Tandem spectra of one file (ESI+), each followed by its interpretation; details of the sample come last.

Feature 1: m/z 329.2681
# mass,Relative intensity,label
81.070,53.3,C6H9+
83.085,38.8,C6H11+
95.085,56.2,C7H11+
97.101,34.5,C7H13+
109.101,36.2,C8H13+
121.101,42.8,C9H13+
135.117,43.8,C10H15+
219.210,54.5,C16H27+
237.221,48.3,C16H29O+ loss of C3H8O3
315.252,100.0,C18H35O4+ loss of CH2
-> Ion C19H37O4+, likely [M+H]+ of C19H36O4; structure open. RT = 729 s

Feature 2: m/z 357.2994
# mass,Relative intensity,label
69.070,24.1,C5H9+
81.070,19.4,C6H9+
83.085,17.5,C6H11+
95.085,31.0,C7H11+
97.101,21.8,C7H13+
109.101,33.0,C8H13+
111.080,14.2,C7H11O+
123.116,100.0,C9H15+
265.252,21.2,C18H33O+ loss of C3H8O3
297.278,17.3,C19H37O2+ loss of C2H4O2
-> Ion C21H41O4+, likely [M+H]+ of C21H40O4; structure open. RT = 734 s

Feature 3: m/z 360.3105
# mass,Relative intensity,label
81.070,84.7,C6H9+
91.054,79.3,C7H7+
95.085,98.8,C7H11+
109.101,67.9,C8H13+
261.220,57.3,C18H29O+ loss of C2H13NO3
279.232,74.9,C18H31O2+ loss of C2H11NO2
293.246,100.0,C19H33O2+ loss of CH9NO2
314.283,90.7,
329.266,74.2,C19H37O4+ loss of CH5N
342.279,60.5,
-> Ion formula C20H42NO4+; adduct and structure open. RT = 740 s

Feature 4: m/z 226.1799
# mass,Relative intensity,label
67.054,36.2,
81.070,100.0,C6H9+
83.085,32.0,C6H11+
93.070,39.6,C7H9+
95.085,84.9,C7H11+
107.085,55.7,C8H11+
131.085,36.5,C10H11+ loss of C3H13NO2
163.148,34.0,C12H19+ loss of CH5NO2
173.132,75.6,C13H17+ loss of 2 H2O + NH3
226.179,35.2,precursor
-> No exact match. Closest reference: Brassylic acid, O=C(O)CCCCCCCCCCCC(=O)O ([M+H-H2O]+ 227.1642), shifted by -0.9840 (+HN -O). That gives C13H24NO2+. Most simply O replaced by NH (such as acid to amide), position undetermined. The scaffold is a hypothesis. RT = 745 s

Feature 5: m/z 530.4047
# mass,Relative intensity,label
83.085,20.7,C6H11+
97.101,31.3,C7H13+
107.085,16.0,C8H11+
125.096,46.5,C8H13O+
203.127,29.9,C10H19O4+
227.127,20.2,C12H19O4+
259.153,47.1,C13H23O5+
311.257,100.0,C19H35O3+
495.367,71.6,C29H51O6+ loss of H2O + NH3
530.407,30.6,precursor
-> Ion C29H56NO7+, likely [M+NH4]+ of C29H52O7; structure open. Class: Glycerolipids. RT = 747 s

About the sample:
Source given for the study: environmental samples
Study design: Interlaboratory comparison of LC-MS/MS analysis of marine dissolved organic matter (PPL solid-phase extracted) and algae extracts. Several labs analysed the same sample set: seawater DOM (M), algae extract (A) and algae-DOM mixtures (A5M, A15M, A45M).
Extract: PPL solid-phase extraction
Material: algae extract 15% in marine DOM
Method: laboratory 16
Study: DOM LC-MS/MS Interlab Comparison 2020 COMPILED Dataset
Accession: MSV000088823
